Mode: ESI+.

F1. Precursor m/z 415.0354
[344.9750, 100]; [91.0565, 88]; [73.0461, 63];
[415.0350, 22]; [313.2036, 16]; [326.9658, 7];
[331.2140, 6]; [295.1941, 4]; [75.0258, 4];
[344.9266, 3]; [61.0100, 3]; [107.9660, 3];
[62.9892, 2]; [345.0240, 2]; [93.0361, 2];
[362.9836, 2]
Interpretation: Unknown. Retention 6.8 min.

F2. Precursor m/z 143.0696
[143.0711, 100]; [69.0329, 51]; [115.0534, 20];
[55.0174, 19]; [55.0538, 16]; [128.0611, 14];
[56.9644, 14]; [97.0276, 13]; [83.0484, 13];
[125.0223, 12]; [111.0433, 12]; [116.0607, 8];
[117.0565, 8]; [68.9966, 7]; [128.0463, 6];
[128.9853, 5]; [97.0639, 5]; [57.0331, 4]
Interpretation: Main product ions: 97.0276 C5H5O2+, 69.0329 C4H5O+, 55.0538 C4H7+, 55.0174 C3H3O+. Ion C7H11O3+, likely [M+H]+ of C7H10O3; structure open. Retention 6.8 min.
Structure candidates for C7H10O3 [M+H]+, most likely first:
2-ethyl-3-methoxy-2H-furan-5-one, CCC1OC(=O)C=C1OC (0.11)
2,3-dimethoxycyclopent-2-en-1-one, COC1=C(OC)C(=O)CC1 (0.09)
mesifurane, COC1=C(C)OC(C)C1=O (0.04)
not listed (0.76)

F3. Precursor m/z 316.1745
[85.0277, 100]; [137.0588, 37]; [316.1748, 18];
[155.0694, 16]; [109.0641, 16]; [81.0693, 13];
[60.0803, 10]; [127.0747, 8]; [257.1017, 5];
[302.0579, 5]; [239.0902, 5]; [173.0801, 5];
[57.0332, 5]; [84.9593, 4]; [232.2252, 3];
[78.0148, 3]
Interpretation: Fragments: 155.0694 C8H11O3+, 137.0588 C8H9O2+, 109.0641 C7H9O+, 85.0277 C4H5O2+, 81.0693 C6H9+, 60.0803 C3H10N+. Level 3: CAR 8:2;O2 | C15H25NO6 | [M+H]+. Retention 6.8 min.

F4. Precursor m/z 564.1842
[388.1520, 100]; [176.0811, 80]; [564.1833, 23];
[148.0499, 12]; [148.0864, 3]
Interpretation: Fragments: 176.0811 C9H10N3O+, 148.0499 C7H6N3O+. Ion C25H31ClN5O8+, likely [M+H]+ of C25H30ClN5O8; structure open. Retention 6.8 min.
Structure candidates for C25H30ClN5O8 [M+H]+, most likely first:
O=C(O)C1OC(Oc2ccc(N3CCN(CCCn4nc5ccccn5c4=O)CC3)cc2Cl)C(O)C(O)C1O (in silico) (0.21)
not listed (0.79)

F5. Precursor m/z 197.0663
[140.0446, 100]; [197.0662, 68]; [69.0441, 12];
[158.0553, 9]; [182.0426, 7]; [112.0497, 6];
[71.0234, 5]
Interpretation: Fragments: 158.0553 C5H8N3O3+, 140.0446 C5H6N3O2+, 112.0497 C4H6N3O+, 71.0234 C2H3N2O+, 69.0441 C3H5N2+. Ion C7H9N4O3+, likely [M+H]+ of C7H8N4O3; structure open. Retention 6.9 min.
Structure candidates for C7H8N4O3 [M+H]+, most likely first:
1,7-dimethyluric acid, Cn1c(=O)[nH]c2[nH]c(=O)n(C)c2c1=O (0.19)
not listed (0.81)

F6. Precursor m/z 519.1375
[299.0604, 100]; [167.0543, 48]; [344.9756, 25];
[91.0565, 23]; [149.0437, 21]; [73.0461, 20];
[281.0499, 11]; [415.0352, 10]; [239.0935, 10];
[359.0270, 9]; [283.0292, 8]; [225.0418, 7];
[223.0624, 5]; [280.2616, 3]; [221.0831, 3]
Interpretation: Unknown. Retention 6.9 min.

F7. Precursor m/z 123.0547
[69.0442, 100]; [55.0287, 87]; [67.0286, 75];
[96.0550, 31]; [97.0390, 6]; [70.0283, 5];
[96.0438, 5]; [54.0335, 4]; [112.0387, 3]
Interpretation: Assigned ions: 97.0390 C4H5N2O+, 69.0442 C3H5N2+, 67.0286 C3H3N2+, 55.0287 C2H3N2+. Composition C6H7N2O+; not identified further. Retention 6.9 min.

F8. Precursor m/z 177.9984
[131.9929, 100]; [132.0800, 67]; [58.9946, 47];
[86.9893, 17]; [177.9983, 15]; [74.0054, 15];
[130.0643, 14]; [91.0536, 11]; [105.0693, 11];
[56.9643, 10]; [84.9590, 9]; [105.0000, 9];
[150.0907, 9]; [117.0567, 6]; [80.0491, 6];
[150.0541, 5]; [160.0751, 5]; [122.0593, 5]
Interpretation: Ion C5H8NO2S2+, likely [M+H]+ of C5H7NO2S2; structure open. Retention 7.0 min.
Structure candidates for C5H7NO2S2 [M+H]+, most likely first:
CSC1=NC(C(=O)O)CS1 (in silico) (0.15)
not listed (0.85)

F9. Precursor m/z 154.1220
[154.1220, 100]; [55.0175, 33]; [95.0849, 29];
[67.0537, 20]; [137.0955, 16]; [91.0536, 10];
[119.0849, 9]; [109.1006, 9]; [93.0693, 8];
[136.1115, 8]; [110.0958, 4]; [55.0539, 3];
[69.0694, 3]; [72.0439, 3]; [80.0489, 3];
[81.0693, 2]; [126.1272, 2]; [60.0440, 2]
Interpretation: Assigned ions: 137.0955 C9H13O+, 119.0849 C9H11+, 95.0849 C7H11+, 91.0536 C7H7+, 67.0537 C5H7+, 55.0175 C3H3O+. Composition C9H16NO+; not identified further. Retention 7.0 min.

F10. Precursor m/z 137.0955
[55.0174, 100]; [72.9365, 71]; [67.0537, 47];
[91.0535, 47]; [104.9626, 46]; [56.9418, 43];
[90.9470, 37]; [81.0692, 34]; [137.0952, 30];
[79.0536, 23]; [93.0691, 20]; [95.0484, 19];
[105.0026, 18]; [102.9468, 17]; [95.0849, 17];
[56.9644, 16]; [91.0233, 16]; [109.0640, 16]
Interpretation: Composition C9H13O+; not identified further. Another ion of the same compound would help confirm this. Retention 7.0 min.

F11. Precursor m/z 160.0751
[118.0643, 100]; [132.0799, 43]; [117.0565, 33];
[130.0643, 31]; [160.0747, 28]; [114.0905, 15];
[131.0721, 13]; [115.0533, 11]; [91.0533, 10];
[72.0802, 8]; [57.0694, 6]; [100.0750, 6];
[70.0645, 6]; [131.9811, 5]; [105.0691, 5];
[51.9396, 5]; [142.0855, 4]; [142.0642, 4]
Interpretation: Losses: CO (carbon monoxide) to 132.0799, CH2O (formaldehyde) to 130.0643. Marker ions: 130.0643 indolylmethyl (quinolinium). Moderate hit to Indole-3-acetaldehyde, O=CCc1c[nH]c2ccccc12; C10H9NO as [M+H]+. The formula is firmer than the structure. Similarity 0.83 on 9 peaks. Retention 7.1 min.

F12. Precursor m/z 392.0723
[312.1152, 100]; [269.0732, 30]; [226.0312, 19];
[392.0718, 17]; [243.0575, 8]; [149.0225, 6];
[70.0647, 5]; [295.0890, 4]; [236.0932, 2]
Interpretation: Peaks explained: 312.1152 C17H18N3OS+, 269.0732 C15H13N2OS+, 243.0575 C13H11N2OS+, 149.0225 C8H5O3+. Ion C17H18N3O4S2+, likely [M+H]+ of C17H17N3O4S2; structure open. Retention 7.2 min.
Structure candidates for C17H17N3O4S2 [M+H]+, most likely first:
O=S(=O)(O)Oc1ccc2c(c1)Sc1ccccc1C(N1CCNCC1)=N2 (in silico) (0.22)
not listed (0.78)

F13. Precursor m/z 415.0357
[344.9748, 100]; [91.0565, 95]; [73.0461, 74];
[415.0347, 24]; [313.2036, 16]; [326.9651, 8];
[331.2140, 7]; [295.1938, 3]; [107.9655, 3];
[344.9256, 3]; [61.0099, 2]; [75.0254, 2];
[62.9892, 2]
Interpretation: No annotation. Retention 7.2 min.

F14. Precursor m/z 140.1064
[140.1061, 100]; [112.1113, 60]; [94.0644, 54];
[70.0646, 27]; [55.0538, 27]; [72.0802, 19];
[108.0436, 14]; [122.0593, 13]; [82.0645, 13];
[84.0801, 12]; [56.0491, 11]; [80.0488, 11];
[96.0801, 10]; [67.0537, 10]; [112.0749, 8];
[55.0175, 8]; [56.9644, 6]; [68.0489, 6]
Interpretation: Composition C8H14NO+; not identified further. Retention 7.2 min.

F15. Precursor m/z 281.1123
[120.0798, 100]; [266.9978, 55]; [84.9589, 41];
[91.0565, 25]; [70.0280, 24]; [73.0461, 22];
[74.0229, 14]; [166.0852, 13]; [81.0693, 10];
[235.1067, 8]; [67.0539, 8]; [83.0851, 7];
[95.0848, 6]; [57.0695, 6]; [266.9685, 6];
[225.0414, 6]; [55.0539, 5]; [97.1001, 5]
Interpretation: Peaks explained: 235.1067 C12H15N2O3+, 166.0852 C9H12NO2+, 120.0798 C8H10N+, 81.0693 C6H9+, 74.0229 C2H4NO2+, 70.0280 C3H4NO+. Ion C13H17N2O5+, likely [M+H]+ of C13H16N2O5; structure open. Retention 7.3 min.
Structure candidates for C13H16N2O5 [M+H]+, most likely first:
Asp-Phe, NC(CC(=O)O)C(=O)NC(Cc1ccccc1)C(=O)O (0.30)
beta-aspartyl-phenylalanine, NC(CC(=O)NC(Cc1ccccc1)C(=O)O)C(=O)O (0.27)
not listed (0.43)

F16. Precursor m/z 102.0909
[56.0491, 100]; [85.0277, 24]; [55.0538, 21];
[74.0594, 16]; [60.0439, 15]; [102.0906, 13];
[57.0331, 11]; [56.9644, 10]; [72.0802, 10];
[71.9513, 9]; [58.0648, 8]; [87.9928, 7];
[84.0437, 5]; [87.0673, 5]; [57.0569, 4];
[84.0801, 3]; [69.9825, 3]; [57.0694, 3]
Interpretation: Main product ions: 74.0594 C3H8NO+, 56.0491 C3H6N+, 55.0538 C4H7+. Composition C5H12NO+; not identified further. May be an in-source fragment. Retention 7.3 min.

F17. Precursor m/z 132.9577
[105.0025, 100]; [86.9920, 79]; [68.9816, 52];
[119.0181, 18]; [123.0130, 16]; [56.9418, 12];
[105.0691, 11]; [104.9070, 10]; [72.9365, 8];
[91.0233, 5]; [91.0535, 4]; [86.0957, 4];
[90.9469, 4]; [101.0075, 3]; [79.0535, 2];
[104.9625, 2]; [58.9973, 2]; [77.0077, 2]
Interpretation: Unassigned. Retention 7.3 min.

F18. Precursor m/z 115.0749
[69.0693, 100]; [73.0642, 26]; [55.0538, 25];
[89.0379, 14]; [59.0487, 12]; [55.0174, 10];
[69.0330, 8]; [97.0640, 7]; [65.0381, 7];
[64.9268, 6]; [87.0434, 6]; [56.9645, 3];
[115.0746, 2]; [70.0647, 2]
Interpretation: Assigned ions: 73.0642 C4H9O+, 69.0693 C5H9+, 59.0487 C3H7O+, 55.0538 C4H7+. Ion C6H11O2+, likely [M+H]+ of C6H10O2; structure open. Retention 7.3 min.
Structure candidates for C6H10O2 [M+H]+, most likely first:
5-Hexanolide, CC1CCCC(=O)O1 (0.04)
5-hexenoic acid, C=CCCCC(=O)O (0.04)
Cyclopentanecarboxylic acid, O=C(O)C1CCCC1 (0.04)
not listed (0.88)

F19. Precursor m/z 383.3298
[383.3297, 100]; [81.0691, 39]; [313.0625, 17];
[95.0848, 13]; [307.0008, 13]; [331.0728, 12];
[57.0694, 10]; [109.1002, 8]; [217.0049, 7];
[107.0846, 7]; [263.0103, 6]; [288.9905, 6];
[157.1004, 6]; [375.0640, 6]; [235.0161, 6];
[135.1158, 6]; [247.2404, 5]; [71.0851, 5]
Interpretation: Assigned ions: 157.1004 C12H13+, 109.1002 C8H13+, 107.0846 C8H11+, 95.0848 C7H11+, 81.0691 C6H9+, 57.0694 C4H9+. Composition C27H43O+; not identified further. Class: Steroids and steroid derivatives. Retention 7.4 min.
Structure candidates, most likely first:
7alpha,25-dihydroxycholesterol, CC(CCCC(C)(C)O)C1CCC2C3C(O)C=C4CC(O)CCC4(C)C3CCC12C as [M+H-2H2O]+ (0.15)
CC(C)CCCC(C)C1CCC2C3C(C=O)=C4C=CCCC4(C)C3CCC12C as [M+H]+ (0.11)
alfacalcidol, C=C1C(=CC=C2CCCC3(C)C2CCC3C(C)CCCC(C)C)CC(O)CC1O as [M+H-H2O]+ (0.08)
CC(C)CCCC(C)C1CCC2C3=CC=C4CC(=O)CCC4(C)C3CCC21C as [M+H]+ (0.06)
not listed (0.60)

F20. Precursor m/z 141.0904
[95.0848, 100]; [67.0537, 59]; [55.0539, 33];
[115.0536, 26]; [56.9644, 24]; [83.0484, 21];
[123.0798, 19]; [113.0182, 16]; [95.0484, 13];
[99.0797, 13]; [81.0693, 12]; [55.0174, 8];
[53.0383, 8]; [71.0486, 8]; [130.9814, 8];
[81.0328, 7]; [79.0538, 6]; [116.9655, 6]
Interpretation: Assigned ions: 95.0848 C7H11+, 67.0537 C5H7+, 55.0539 C4H7+. Ion C8H13O2+, likely [M+H]+ of C8H12O2; structure open. Retention 7.4 min.

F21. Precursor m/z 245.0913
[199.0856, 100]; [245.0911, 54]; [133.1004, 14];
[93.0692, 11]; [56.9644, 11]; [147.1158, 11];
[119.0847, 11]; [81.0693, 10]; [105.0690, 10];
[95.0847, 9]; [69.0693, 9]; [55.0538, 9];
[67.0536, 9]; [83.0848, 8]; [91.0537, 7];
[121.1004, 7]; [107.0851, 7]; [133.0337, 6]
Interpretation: Assigned ions: 199.0856 C12H11N2O+, 133.1004 C10H13+. Ion C13H13N2O3+, likely [M+H]+ of C13H12N2O3; structure open. Retention 7.4 min.

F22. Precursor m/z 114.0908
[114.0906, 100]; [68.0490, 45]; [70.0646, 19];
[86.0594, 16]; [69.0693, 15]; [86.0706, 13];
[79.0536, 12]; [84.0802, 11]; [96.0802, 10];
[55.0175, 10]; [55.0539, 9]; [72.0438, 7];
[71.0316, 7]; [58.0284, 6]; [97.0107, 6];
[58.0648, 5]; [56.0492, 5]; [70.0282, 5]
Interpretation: Peaks explained: 86.0594 C4H8NO+, 84.0802 C5H10N+, 79.0536 C6H7+, 70.0646 C4H8N+, 69.0693 C5H9+, 68.0490 C4H6N+. Composition C6H12NO+; not identified further. Retention 7.4 min.

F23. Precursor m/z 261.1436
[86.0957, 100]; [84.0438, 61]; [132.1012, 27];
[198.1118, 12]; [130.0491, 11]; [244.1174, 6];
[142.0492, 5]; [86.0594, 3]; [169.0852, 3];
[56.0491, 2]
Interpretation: Characteristic ions: 86.0957 leucine/isoleucine immonium. [M+H]+ of gamma-Glutamylleucine (C11H20N2O5); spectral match. C(CC(N)C(=O)O)C(O)=NC(CC(C)C)C(=O)O Isomers are not excluded. Retention 7.4 min.

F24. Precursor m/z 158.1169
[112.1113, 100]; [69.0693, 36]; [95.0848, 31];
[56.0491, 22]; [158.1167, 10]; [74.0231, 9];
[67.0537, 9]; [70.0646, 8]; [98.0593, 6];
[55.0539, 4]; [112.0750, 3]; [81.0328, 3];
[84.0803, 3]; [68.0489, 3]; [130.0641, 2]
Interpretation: Assigned ions: 112.1113 C7H14N+, 95.0848 C7H11+, 69.0693 C5H9+. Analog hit: 2-amino-3-hydroxynonanoic acid | CCCCCCC(O)C(N)C(=O)O | [M+H-H2O]+ | delta -14.0157 | -CH2. (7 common, 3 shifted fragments) Ion formula C8H16NO2+. The link is tentative. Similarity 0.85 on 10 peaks. Retention 7.5 min.

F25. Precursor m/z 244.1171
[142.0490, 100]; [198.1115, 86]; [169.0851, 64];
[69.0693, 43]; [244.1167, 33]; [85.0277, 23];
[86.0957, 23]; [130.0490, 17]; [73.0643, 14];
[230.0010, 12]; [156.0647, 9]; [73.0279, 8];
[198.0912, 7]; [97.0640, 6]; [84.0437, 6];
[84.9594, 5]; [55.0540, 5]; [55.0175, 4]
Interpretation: Assigned ions: 198.1115 C10H16NO3+, 142.0490 C6H8NO3+. Ion C11H18NO5+, likely [M+H]+ of C11H17NO5; structure open. Retention 7.5 min.
Structure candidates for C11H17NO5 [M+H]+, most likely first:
CC(C)CC(C(=O)O)N1CC(C(=O)O)CC1=O (0.37)
CCC(C)C(C(=O)O)N1CC(C(=O)O)CC1=O (0.05)
not listed (0.58)

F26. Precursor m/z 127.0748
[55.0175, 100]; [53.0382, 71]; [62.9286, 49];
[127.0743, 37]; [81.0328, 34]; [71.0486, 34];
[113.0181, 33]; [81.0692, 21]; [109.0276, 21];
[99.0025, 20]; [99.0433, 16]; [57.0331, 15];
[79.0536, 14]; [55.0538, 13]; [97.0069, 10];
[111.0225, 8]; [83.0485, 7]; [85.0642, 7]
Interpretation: Assigned ions: 99.0433 C5H7O2+, 81.0692 C6H9+, 81.0328 C5H5O+, 71.0486 C4H7O+, 55.0175 C3H3O+, 53.0382 C4H5+. Composition C7H11O2+; not identified further. May be an in-source fragment. Retention 7.5 min.

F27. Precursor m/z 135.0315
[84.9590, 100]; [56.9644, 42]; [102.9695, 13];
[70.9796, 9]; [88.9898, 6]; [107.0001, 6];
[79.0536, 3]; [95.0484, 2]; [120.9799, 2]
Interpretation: Unassigned. Retention 7.6 min.

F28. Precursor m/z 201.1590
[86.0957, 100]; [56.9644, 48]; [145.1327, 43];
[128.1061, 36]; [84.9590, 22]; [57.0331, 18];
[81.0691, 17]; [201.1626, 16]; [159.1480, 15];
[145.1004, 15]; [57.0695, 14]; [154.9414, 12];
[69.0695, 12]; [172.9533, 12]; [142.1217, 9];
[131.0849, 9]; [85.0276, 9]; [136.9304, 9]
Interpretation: Assigned ions: 145.1327 C7H17N2O+, 86.0957 C5H12N+. Ion C10H21N2O2+, likely [M+H]+ of C10H20N2O2; structure open. Retention 7.6 min.
Structure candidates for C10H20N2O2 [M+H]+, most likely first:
CCC(=O)NCCCCCNC(C)=O (in silico) (0.21)
not listed (0.79)

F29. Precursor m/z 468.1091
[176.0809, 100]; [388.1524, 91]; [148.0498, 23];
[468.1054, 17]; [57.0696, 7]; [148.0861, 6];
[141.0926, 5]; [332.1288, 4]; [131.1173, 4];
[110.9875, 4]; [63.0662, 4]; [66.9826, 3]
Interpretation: Assigned ions: 176.0809 C9H10N3O+, 148.0498 C7H6N3O+. Ion C19H23ClN5O5S+, likely [M+H]+ of C19H22ClN5O5S; structure open. Retention 7.7 min.
Structure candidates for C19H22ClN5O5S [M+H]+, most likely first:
O=c1n(CCCN2CCN(c3ccc(OS(=O)(=O)O)c(Cl)c3)CC2)nc2ccccn12 (in silico) (0.14)
O=c1n(CCCN2CCN(c3ccc(Cl)c(OS(=O)(=O)O)c3)CC2)nc2ccccn12 (in silico) (0.08)
not listed (0.78)

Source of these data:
Organism or sample type: Homo sapiens
Instrument: Orbitrap Fusion Lumos
Sample metadata: method: C18 HSS T3, positive mode; extract: cold ethanol protein precipitation; material: plasma (NIST SRM 1950)
Title: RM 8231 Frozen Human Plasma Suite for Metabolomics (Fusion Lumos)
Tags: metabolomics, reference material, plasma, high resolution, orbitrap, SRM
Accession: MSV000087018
